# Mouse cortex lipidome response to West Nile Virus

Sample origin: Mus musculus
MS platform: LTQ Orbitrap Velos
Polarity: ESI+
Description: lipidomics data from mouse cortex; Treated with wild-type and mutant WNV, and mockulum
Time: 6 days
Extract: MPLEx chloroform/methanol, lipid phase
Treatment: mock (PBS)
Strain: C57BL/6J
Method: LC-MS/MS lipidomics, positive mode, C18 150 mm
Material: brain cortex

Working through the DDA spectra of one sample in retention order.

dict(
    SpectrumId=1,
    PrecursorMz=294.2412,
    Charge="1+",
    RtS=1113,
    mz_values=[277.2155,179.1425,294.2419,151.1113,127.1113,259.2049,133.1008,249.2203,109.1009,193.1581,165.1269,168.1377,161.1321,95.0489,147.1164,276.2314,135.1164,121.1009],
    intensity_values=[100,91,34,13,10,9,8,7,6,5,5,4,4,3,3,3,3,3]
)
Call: Ion formula C18H32NO2+; adduct and structure open.
Peak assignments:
  109.1009 C8H13+
  127.1113 C8H15O+
  133.1008 C10H13+
  151.1113 C10H15O+
  165.1269 C11H17O+
  168.1377 C10H18NO+
  179.1425 C12H19O+
  193.1581 C13H21O+
  249.2203 C17H29O+ loss of CH3NO
  259.2049 C18H27O+ loss of H2O + NH3
  277.2155 C18H29O2+ loss of NH3
  294.2419 C18H32NO2+ (precursor)

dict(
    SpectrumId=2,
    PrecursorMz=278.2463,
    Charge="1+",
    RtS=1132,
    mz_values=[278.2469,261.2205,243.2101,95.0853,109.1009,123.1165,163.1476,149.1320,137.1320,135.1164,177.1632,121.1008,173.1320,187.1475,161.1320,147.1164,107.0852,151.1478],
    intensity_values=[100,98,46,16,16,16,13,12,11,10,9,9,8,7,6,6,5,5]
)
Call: Ion formula C18H32NO+; adduct and structure open.
Peak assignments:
  95.0853 C7H11+
  107.0852 C8H11+
  109.1009 C8H13+
  121.1008 C9H13+
  123.1165 C9H15+
  135.1164 C10H15+
  137.1320 C10H17+
  147.1164 C11H15+
  149.1320 C11H17+
  151.1478 C11H19+
  161.1320 C12H17+
  163.1476 C12H19+
  177.1632 C13H21+
  243.2101 C18H27+ loss of H2O + NH3
  261.2205 C18H29O+ loss of NH3
  278.2469 C18H32NO+ (precursor)

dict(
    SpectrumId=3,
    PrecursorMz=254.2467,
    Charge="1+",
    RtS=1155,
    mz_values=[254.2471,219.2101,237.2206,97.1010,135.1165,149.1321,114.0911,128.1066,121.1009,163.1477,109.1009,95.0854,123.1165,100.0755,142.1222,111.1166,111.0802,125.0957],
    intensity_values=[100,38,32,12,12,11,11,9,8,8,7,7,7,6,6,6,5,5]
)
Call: C16H32NO+; most likely C16H31NO as [M+H]+. No structure assigned. Likely class: Fatty Acyls.
Peak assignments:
  95.0854 C7H11+
  97.1010 C7H13+
  100.0755 C5H10NO+
  109.1009 C8H13+
  111.0802 C7H11O+
  111.1166 C8H15+
  114.0911 C6H12NO+
  121.1009 C9H13+
  123.1165 C9H15+
  125.0957 C8H13O+
  128.1066 C7H14NO+
  135.1165 C10H15+
  142.1222 C8H16NO+
  219.2101 C16H27+ loss of H2O + NH3
  237.2206 C16H29O+ loss of NH3
  254.2471 C16H32NO+ (precursor)

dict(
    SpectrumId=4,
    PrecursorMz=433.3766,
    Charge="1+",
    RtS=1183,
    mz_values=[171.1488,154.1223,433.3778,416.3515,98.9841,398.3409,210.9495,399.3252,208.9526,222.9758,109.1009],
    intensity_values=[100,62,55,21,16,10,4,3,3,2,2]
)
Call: Ion formula probably C27H49N2O2+.
Peak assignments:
  154.1223 C9H16NO+
  171.1488 C9H19N2O+
  398.3409 C27H44NO+ loss of H2O + NH3
  416.3515 C27H46NO2+ loss of NH3
  433.3778 C27H49N2O2+ (precursor)

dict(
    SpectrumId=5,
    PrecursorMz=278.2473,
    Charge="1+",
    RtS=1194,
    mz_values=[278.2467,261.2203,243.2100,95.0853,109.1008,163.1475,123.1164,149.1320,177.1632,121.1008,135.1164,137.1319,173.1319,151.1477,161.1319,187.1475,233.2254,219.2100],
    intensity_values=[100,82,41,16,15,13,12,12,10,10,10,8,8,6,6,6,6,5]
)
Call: Ion formula C18H32NO+; adduct and structure open.
Peak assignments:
  95.0853 C7H11+
  109.1008 C8H13+
  121.1008 C9H13+
  123.1164 C9H15+
  135.1164 C10H15+
  137.1319 C10H17+
  149.1320 C11H17+
  151.1477 C11H19+
  161.1319 C12H17+
  163.1475 C12H19+
  177.1632 C13H21+
  219.2100 C16H27+ loss of C2H5NO
  233.2254 C17H29+ loss of CH3NO
  243.2100 C18H27+ loss of H2O + NH3
  261.2203 C18H29O+ loss of NH3
  278.2467 C18H32NO+ (precursor)

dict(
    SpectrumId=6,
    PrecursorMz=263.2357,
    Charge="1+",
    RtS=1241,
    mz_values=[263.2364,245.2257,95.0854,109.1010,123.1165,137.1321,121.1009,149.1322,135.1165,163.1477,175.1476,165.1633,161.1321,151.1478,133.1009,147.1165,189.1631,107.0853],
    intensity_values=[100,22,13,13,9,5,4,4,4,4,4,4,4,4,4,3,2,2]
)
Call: Ion formula C18H31O+; adduct and structure open. Likely class: Fatty Acyls.
Peak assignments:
  95.0854 C7H11+
  107.0853 C8H11+
  109.1010 C8H13+
  121.1009 C9H13+
  123.1165 C9H15+
  133.1009 C10H13+
  135.1165 C10H15+
  137.1321 C10H17+
  147.1165 C11H15+
  149.1322 C11H17+
  151.1478 C11H19+
  161.1321 C12H17+
  163.1477 C12H19+
  165.1633 C12H21+ loss of C6H10O
  175.1476 C13H19+ loss of C5H12O
  189.1631 C14H21+ loss of C4H10O
  245.2257 C18H29+ loss of H2O
  263.2364 C18H31O+ (precursor)

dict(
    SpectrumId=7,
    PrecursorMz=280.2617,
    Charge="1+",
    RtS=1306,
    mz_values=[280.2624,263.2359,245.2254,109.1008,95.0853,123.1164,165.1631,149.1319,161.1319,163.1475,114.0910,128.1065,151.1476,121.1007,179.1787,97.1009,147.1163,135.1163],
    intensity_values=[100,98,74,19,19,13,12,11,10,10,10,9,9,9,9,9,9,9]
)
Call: Ion formula C18H34NO+; adduct and structure open.
Peak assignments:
  95.0853 C7H11+
  97.1009 C7H13+
  109.1008 C8H13+
  114.0910 C6H12NO+
  121.1007 C9H13+
  123.1164 C9H15+
  128.1065 C7H14NO+
  135.1163 C10H15+
  147.1163 C11H15+
  149.1319 C11H17+
  151.1476 C11H19+
  163.1475 C12H19+
  165.1631 C12H21+
  179.1787 C13H23+
  245.2254 C18H29+ loss of H2O + NH3
  263.2359 C18H31O+ loss of NH3
  280.2624 C18H34NO+ (precursor)

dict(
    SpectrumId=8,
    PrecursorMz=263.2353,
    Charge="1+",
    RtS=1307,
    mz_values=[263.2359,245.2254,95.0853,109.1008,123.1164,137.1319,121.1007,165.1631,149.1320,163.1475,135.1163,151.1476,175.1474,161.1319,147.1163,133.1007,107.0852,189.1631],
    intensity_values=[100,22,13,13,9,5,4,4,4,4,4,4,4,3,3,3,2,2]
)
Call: Ion formula C18H31O+; adduct and structure open. Likely class: Fatty Acyls.
Peak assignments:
  95.0853 C7H11+
  107.0852 C8H11+
  109.1008 C8H13+
  121.1007 C9H13+
  123.1164 C9H15+
  133.1007 C10H13+
  135.1163 C10H15+
  137.1319 C10H17+
  147.1163 C11H15+
  149.1320 C11H17+
  151.1476 C11H19+
  161.1319 C12H17+
  163.1475 C12H19+
  165.1631 C12H21+ loss of C6H10O
  175.1474 C13H19+ loss of C5H12O
  189.1631 C14H21+ loss of C4H10O
  245.2254 C18H29+ loss of H2O
  263.2359 C18H31O+ (precursor)

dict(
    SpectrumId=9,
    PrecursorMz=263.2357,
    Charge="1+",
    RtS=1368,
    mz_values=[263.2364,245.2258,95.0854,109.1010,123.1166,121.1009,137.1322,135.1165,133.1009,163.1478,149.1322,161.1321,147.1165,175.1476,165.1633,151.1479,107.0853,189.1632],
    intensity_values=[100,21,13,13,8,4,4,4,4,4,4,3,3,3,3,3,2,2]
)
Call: Ion formula C18H31O+; adduct and structure open. Likely class: Fatty Acyls.
Peak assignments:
  95.0854 C7H11+
  107.0853 C8H11+
  109.1010 C8H13+
  121.1009 C9H13+
  123.1166 C9H15+
  133.1009 C10H13+
  135.1165 C10H15+
  137.1322 C10H17+
  147.1165 C11H15+
  149.1322 C11H17+
  151.1479 C11H19+
  161.1321 C12H17+
  163.1478 C12H19+
  165.1633 C12H21+ loss of C6H10O
  175.1476 C13H19+ loss of C5H12O
  189.1632 C14H21+ loss of C4H10O
  245.2258 C18H29+ loss of H2O
  263.2364 C18H31O+ (precursor)

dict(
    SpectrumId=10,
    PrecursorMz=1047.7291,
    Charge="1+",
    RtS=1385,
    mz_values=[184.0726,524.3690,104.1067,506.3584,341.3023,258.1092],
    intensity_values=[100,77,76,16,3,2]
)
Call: Ion formula C52H109N2O14P2+; adduct and structure open. Likely class: Glycerophospholipids.
Peak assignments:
  104.1067 C5H14NO+
  184.0726 C5H15NO4P+
  506.3584 C26H53NO6P+

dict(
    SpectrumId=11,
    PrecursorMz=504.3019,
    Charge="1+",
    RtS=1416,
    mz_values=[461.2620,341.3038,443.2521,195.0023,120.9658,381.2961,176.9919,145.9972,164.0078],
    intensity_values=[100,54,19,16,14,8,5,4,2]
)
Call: Lipid LPE 18:0 (C23H48NO7P, [M+Na]+), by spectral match. Class: lysophosphatidylethanolamine.
Peak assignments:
  145.9972 C2H6NNaO3P+
  164.0078 C2H8NNaO4P+
  176.9919 C3H7NaO5P+
  195.0023 C3H9NaO6P+
  341.3038 C21H41O3+
  381.2961 C21H42NaO4+
  443.2521 C21H41NaO6P+ loss of C2H7NO
  461.2620 C21H43NaO7P+ loss of C2H5N

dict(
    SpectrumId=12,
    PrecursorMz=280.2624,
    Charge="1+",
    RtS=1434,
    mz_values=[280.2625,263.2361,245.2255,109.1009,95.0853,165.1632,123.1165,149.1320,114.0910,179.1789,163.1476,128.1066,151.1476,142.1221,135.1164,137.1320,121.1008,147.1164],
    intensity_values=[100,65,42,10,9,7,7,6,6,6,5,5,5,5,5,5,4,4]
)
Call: Ion formula C18H34NO+; adduct and structure open. Likely class: Fatty Acyls.
Peak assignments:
  95.0853 C7H11+
  109.1009 C8H13+
  114.0910 C6H12NO+
  121.1008 C9H13+
  123.1165 C9H15+
  128.1066 C7H14NO+
  135.1164 C10H15+
  137.1320 C10H17+
  142.1221 C8H16NO+
  147.1164 C11H15+
  149.1320 C11H17+
  151.1476 C11H19+
  163.1476 C12H19+
  165.1632 C12H21+
  179.1789 C13H23+
  245.2255 C18H29+ loss of H2O + NH3
  263.2361 C18H31O+ loss of NH3
  280.2625 C18H34NO+ (precursor)
